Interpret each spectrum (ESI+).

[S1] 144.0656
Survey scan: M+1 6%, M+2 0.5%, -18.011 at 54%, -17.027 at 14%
- > 10 %: 98.0600 [C5H8NO+], 99.0444 [C5H7O2+], 100.0755 [C5H10NO+], 126.0554 [C6H8NO2+], 144.0659 [C6H10NO3+ (precursor)]
- ≤ 10 %: 55.0185 [C3H3O+], 69.0336 [C4H5O+], 70.0655 [C4H8N+], 71.0496 [C4H7O+], 72.0444 [C3H6NO+], 72.0806 [C4H10N+], 80.0492 [C5H6N+], 81.0336 [C5H5O+], 83.0129 [C4H3O2+], 83.0492 [C5H7O+], 84.0444 [C4H6NO+], 96.0445 [C5H6NO+], 97.0284 [C5H5O2+], 98.0239 [C4H4NO2+], 101.0233 [C4H5O3+], 109.0287 [C6H5O2+], 116.0710 [C5H10NO2+]
Result: Composition C6H10NO3+; not identified further. May be an in-source fragment. (p = 0.99). Elutes at 0.7 min. CE 32.

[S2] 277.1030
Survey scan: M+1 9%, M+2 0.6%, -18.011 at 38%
- > 10 %: 84.0445 [C4H6NO+], 102.0551 [C4H8NO2+], 130.0501 [C5H8NO3+], 148.0605 [C5H10NO4+], 195.0768 [C9H11N2O3+], 213.0870 [C9H13N2O4+], 241.0821 [C10H13N2O5+], 259.0925 [C10H15N2O6+]
- ≤ 10 %: 56.0498, 129.0659, 131.0530, 167.0817 [C8H11N2O2+], 223.0714 [C10H11N2O4+], 241.1270, 277.1013 [C10H17N2O7+ (precursor)]
Result: Composition C10H17N2O7+; not identified further. Class: Carboxylic acids and derivatives. (p = 1.00). Elutes at 0.7 min. CE 32.

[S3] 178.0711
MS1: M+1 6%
- > 10 %: 74.0236 [C2H4NO2+], 86.0601 [C4H8NO+], 96.0444 [C5H6NO+], 114.0552 [C5H8NO2+], 132.0658 [C5H10NO3+], 142.0501 [C6H8NO3+], 160.0607 [C6H10NO4+], 178.0715 [C6H12NO5+ (precursor)]
- ≤ 10 %: 59.0495, 97.0283 [C5H5O2+], 132.0432, 159.9491, 167.9840
Result: Composition C6H12NO5+; not identified further. Class: Carboxylic acids and derivatives. (p = 1.00). Elutes at 0.8 min. CE 32.

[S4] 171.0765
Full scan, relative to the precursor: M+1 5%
- > 10 %: 96.0682, 125.0712 [C6H9N2O+], 171.0765 [C7H11N2O3+ (precursor)]
- ≤ 10 %: 97.0756, 100.0758 [C5H10NO+], 153.0667
Result: Composition C7H11N2O3+; not identified further. May be an in-source fragment. (p = 1.00). Elutes at 0.8 min. CE 32.

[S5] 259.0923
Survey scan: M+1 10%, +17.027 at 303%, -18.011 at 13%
- > 10 %: 84.0444 [C4H6NO+], 102.0550 [C4H8NO2+], 130.0500 [C5H8NO3+], 148.0605 [C5H10NO4+], 241.0818 [C10H13N2O5+], 259.0919 [C10H15N2O6+ (precursor)]
- ≤ 10 %: 56.0497, 129.0660, 167.0816 [C8H11N2O2+], 195.0765 [C9H11N2O3+], 213.0870 [C9H13N2O4+], 223.0711
Result: Composition C10H15N2O6+; not identified further. Class: Carboxylic acids and derivatives. (p = 1.00). Elutes at 0.8 min. CE 32.

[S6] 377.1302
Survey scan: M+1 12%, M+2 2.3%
- > 10 %: 76.0394 [C2H6NO2+], 84.0446 [C4H6NO+], 102.0551 [C4H8NO2+], 124.0394, 141.0660 [C6H9N2O2+], 145.0608, 159.0767 [C6H11N2O3+], 173.0554 [C6H9N2O4+], 187.0715 [C7H11N2O4+], 191.0664 [C6H11N2O5+]
- ≤ 10 %: 70.0287 [C3H4NO+], 88.0394 [C3H6NO2+], 96.0444 [C5H6NO+], 110.0237 [C5H4NO2+], 142.0488, 156.0293 [C6H6NO4+], 181.0609 [C8H9N2O3+], 227.0664 [C9H11N2O5+], 257.0208, 284.0863, 302.0982 [C11H16N3O7+], 359.1207
Result: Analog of Epitalon (CC(N)C(=O)NC(CCC(=O)O)C(=O)NC(CC(=O)O)C(=O)NCC(=O)O); mass difference -14.0157, -CH2. (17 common, 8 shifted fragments) That gives C13H20N4O9 ([M+H]+). The scaffold is a hypothesis. Elutes at 0.8 min. CE 32.

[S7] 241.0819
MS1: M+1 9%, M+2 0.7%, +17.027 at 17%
- > 10 %: 84.0444 [C4H6NO+], 130.0500 [C5H8NO3+], 241.0818 [C10H13N2O5+ (precursor)]
- ≤ 10 %: 102.0550, 126.0546, 140.0014, 167.0821, 195.0761, 223.0716
Result: Composition C10H13N2O5+; not identified further. Class: Carboxylic acids and derivatives. (p = 0.99). Elutes at 0.8 min. CE 32.

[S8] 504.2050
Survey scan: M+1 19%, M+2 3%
- > 10 %: 84.0446 [C4H6NO+], 87.0554 [C3H7N2O+], 98.0236 [C4H4NO2+], 101.0710 [C4H9N2O+], 115.0506 [C4H7N2O2+], 130.0503 [C5H8NO3+], 132.0769 [C4H10N3O2+], 147.0766 [C5H11N2O3+], 181.0610 [C8H9N2O3+], 209.0558 [C9H9N2O4+], 226.0824 [C9H12N3O4+], 227.0670, 243.1090 [C9H15N4O4+], 244.0933 [C9H14N3O5+], 262.1040, 282.0724 [C11H12N3O6+], 323.0982, 324.0830 [C13H14N3O7+], 341.1081, 358.1365 [C13H20N5O7+], 470.1533, 504.2046 [C18H30N7O10+ (precursor)]
Result: C18H30N7O10+; most likely C18H29N7O10 as [M+H]+. No structure assigned. Class: Polypeptides. (p = 1.00). Elutes at 0.8 min. CE 32.
Possible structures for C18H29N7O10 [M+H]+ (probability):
- NC(=O)CCC(NC(=O)C(CC(=O)O)NC(=O)C(CCC(N)=O)NC(=O)C(N)CC(N)=O)C(=O)O (in silico), p=0.21
- none of these, p=0.79

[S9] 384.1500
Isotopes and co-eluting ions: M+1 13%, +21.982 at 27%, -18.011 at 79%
- > 10 %: 84.0445 [C4H6NO+], 126.0552 [C6H8NO2+], 138.0551 [C7H8NO2+], 144.0658 [C6H10NO3+], 168.0657 [C8H10NO3+], 186.0762 [C8H12NO4+], 204.0867 [C8H14NO5+], 222.0975 [C8H16NO6+]
- ≤ 10 %: 84.0807, 85.0284, 90.0550, 96.0447, 97.0285 [C5H5O2+], 98.0602, 109.0282, 110.0722, 127.0393, 145.0498, 216.0862, 234.0965, 252.1074, 366.1390 [C14H24NO10+]
Result: Gal.beta.1-4GlcNAc, CC(=O)NC1C(O)OC(CO)C(OC2OC(CO)C(O)C(O)C2O)C1O or a close isomer (C14H25NO11, [M+H]+). Class: Organooxygen compounds. (p = 1.00). Elutes at 0.8 min. CE 32.
Possible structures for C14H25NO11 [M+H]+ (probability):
- Gal.beta.1-4GlcNAc, CC(=O)NC1C(O)OC(CO)C(OC2OC(CO)C(O)C(O)C2O)C1O, p=0.28
- Glycan Lacto-N-biose, CC(=O)NC1C(O)OC(CO)C(O)C1OC1OC(CO)C(O)C(O)C1O, p=0.14
- beta-Galp-(1->6)-GlcNAcp, CC(=O)NC1C(O)OC(COC2OC(CO)C(O)C(O)C2O)C(O)C1O, p=0.07
- beta-GalpNAc-(1->2)-Galp, CC(=O)NC1C(OC2C(O)OC(CO)C(O)C2O)OC(CO)C(O)C1O, p=0.03
- none of these, p=0.48

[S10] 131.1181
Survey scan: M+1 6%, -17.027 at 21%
- > 10 %: 72.0447 [C3H6NO+], 72.0808 [C4H10N+], 90.0550, 114.0915 [C6H12NO+], 131.1178 [C6H15N2O+ (precursor)]
- ≤ 10 %: 60.0444, 85.0480, 113.9499
Result: Composition C6H15N2O+; not identified further. May be an in-source fragment. (p = 1.00). Elutes at 0.8 min. CE 32.

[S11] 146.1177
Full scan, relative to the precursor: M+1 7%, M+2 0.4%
- > 10 %: 87.0442 [C4H7O2+], 146.1178 [C7H16NO2+ (precursor)]
- ≤ 10 %: 60.0810 [C3H10N+], 69.8884, 84.0443, 130.0497
Result: Composition C7H16NO2+; not identified further. (p = 1.00). Elutes at 0.8 min. CE 32.

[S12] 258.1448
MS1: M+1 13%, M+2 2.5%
- > 10 %: 84.0444 [C4H6NO+], 84.0808 [C5H10N+], 104.1071 [C5H14NO+], 129.1023 [C6H13N2O+], 130.0510 [C5H8NO3+], 130.0864 [C6H12NO2+], 147.1131 [C6H15N2O2+], 240.1342 [C11H18N3O3+], 258.1460 [C11H20N3O4+ (precursor)]
- ≤ 10 %: 101.1076 [C5H13N2+], 102.0550 [C4H8NO2+], 111.0921, 124.9999, 129.0683, 129.1247, 139.0863, 148.0608 [C5H10NO4+], 157.0977 [C7H13N2O2+], 195.1146, 222.1233 [C11H16N3O2+], 241.0737, 241.1282
Result: Composition C11H20N3O4+; not identified further. (p = 0.99). Elutes at 0.8 min. CE 32.

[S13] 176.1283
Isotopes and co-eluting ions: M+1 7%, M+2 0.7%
- > 10 %: 60.0811 [C3H10N+], 70.0653 [C4H8N+], 117.0547 [C5H9O3+], 158.0813, 176.1287 [C8H18NO3+ (precursor)]
- ≤ 10 %: 60.0562, 71.0490 [C4H7O+], 85.0285 [C4H5O2+], 87.0444, 88.0394, 89.0234 [C3H5O3+], 89.0596, 99.0445 [C5H7O2+], 102.0913 [C5H12NO+], 130.0497, 130.0991, 134.0456
Result: Composition C8H18NO3+; not identified further. (p = 0.99). Elutes at 0.8 min. CE 32.

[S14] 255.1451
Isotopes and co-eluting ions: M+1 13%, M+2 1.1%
- > 10 %: 110.0714 [C5H8N3+], 156.0769 [C6H10N3O2+], 209.1395 [C10H17N4O+], 255.1457 [C11H19N4O3+ (precursor)]
- ≤ 10 %: 83.0604 [C4H7N2+], 84.0445 [C4H6NO+], 93.0444 [C5H5N2+], 123.0555, 138.0659 [C6H8N3O+], 164.1174, 171.9896, 237.1342 [C11H17N4O2+]
Result: C11H18N4O3, [M+H]+: histidyl-dl-valine or an isomer (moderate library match). CC(C)C(NC(=O)C(N)Cc1c[nH]cn1)C(=O)O. (Organic acids and derivatives / Carboxylic acids and derivatives). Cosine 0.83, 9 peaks. Elutes at 0.8 min. CE 32.

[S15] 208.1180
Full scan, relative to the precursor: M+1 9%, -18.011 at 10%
- > 10 %: 62.0603 [C2H8NO+], 74.0599 [C3H8NO+], 75.0445 [C3H7O2+], 84.0442 [C4H6NO+], 86.0600 [C4H8NO+], 98.0601 [C5H8NO+], 104.0710 [C4H10NO2+], 116.0714 [C5H10NO2+], 126.0926, 128.0704 [C6H10NO2+], 154.0868 [C8H12NO2+], 172.0968 [C8H14NO3+], 190.1075 [C8H16NO4+], 208.1162 [C8H18NO5+ (precursor)]
- ≤ 10 %: 55.9349, 73.0287 [C3H5O2+], 85.0288 [C4H5O2+], 100.0759 [C5H10NO+], 101.0609, 102.0558 [C4H8NO2+], 110.0596 [C6H8NO+], 175.1199
Result: C8H18NO5+; most likely C8H17NO5 as [M+H]+. No structure assigned. (p = 0.94). Elutes at 0.8 min. CE 32.

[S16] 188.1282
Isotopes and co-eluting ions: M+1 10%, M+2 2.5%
- > 10 %: 188.1285 [C9H18NO3+ (precursor)]
- ≤ 10 %: 58.0654 [C3H8N+], 72.0806 [C4H10N+], 84.0445 [C4H6NO+], 84.0810 [C5H10N+], 96.0444 [C5H6NO+], 98.0609 [C5H8NO+], 100.0755 [C5H10NO+], 114.0917 [C6H12NO+], 126.0550 [C6H8NO2+], 129.0273, 138.0564, 140.0600, 142.0485, 142.0699, 144.0673, 146.0699, 170.0665, 170.1178 [C9H16NO2+], 170.9115, 171.1496, 173.9863
Result: Composition C9H18NO3+; not identified further. (p = 0.98). Elutes at 0.8 min. CE 32.

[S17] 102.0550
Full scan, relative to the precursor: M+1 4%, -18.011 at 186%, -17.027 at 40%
- > 10 %: 56.0498 [C3H6N+], 60.0447 [C2H6NO+], 84.0444 [C4H6NO+], 84.9601, 85.0286 [C4H5O2+], 102.0550 [C4H8NO2+ (precursor)]
- ≤ 10 %: 57.0337, 57.0580, 58.0652, 71.0731, 72.0808, 84.0807, 85.0890, 87.0677
Result: Composition C4H8NO2+; not identified further. May be an in-source fragment. (p = 1.00). Elutes at 0.8 min. CE 32.

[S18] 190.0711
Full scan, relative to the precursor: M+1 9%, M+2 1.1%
- > 10 %: 56.0498 [C3H6N+], 70.0652 [C4H8N+], 98.0601 [C5H8NO+], 100.0394 [C4H6NO2+], 102.0551 [C4H8NO2+], 144.0656 [C6H10NO3+], 146.0449 [C5H8NO4+], 190.0712 [C7H12NO5+ (precursor)]
- ≤ 10 %: 57.0339, 72.0446 [C3H6NO+], 74.0602 [C3H8NO+], 82.0288 [C4H4NO+], 84.0445 [C4H6NO+], 87.0556, 110.0241 [C5H4NO2+], 118.0506, 126.0554 [C6H8NO2+], 128.0344 [C5H6NO3+], 156.0297 [C6H6NO4+], 158.0817, 172.0608, 172.0964
Result: C7H12NO5+; most likely C7H11NO5 as [M+H]+. No structure assigned. Class: Carboxylic acids and derivatives. (p = 0.91). Elutes at 0.8 min. CE 32.

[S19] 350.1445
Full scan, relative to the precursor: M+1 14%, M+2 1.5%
- > 10 %: 75.0442 [C3H7O2+], 126.0551 [C6H8NO2+], 138.0550 [C7H8NO2+], 144.0658 [C6H10NO3+], 168.0655 [C8H10NO3+], 186.0762 [C8H12NO4+], 204.0869 [C8H14NO5+]
- ≤ 10 %: 57.0338 [C3H5O+], 73.0286 [C3H5O2+], 84.0443 [C4H6NO+], 84.0811, 85.0286, 96.0453, 98.0602 [C5H8NO+], 109.0284, 127.0388, 129.1031, 130.0503, 147.0763, 168.0323, 186.1142, 302.7799
Result: Composition C14H24NO9+; not identified further. (p = 1.00). Elutes at 0.8 min. CE 32.

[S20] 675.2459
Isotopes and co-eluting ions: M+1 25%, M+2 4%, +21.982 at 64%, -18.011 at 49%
- > 10 %: 84.0445 [C4H6NO+], 121.0284 [C7H5O2+], 126.0551 [C6H8NO2+], 138.0550 [C7H8NO2+], 167.0342 [C8H7O4+], 168.0656 [C8H10NO3+], 186.0762 [C8H12NO4+], 197.0446 [C9H9O5+], 204.0867 [C8H14NO5+], 222.0972 [C8H16NO6+], 274.0921 [C11H16NO7+], 292.1031 [C11H18NO8+], 366.1405 [C14H24NO10+]
- ≤ 10 %: 96.0443 [C5H6NO+], 144.0654 [C6H10NO3+], 151.0396 [C8H7O3+], 179.0349 [C9H7O4+], 196.0616, 214.0716, 232.0825, 256.0844, 384.1518 [C14H26NO11+]
Result: 3'-SLN, CC(=O)NC1C(O)OC(CO)C(OC2OC(CO)C(O)C(OC3(C(=O)O)CC(O)C(NC(C)=O)C(C(O)C(O)CO)O3)C2O)C1O or a close isomer (C25H42N2O19, [M+H]+). (p = 1.00). Elutes at 0.8 min. CE 32.

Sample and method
Organism or sample type: Homo sapiens
MS platform: Thermo Q Exactive HF-X Orbitrap
Material: seminal plasma
Birth outcome: Live birth
Clinical group: low semen quality
This injection: seminal quality: LSQ; chromatography: Reversed phase; Acquity UPLC HSS T3 C18 (100 x 2.1mm, 1.8um)
Title: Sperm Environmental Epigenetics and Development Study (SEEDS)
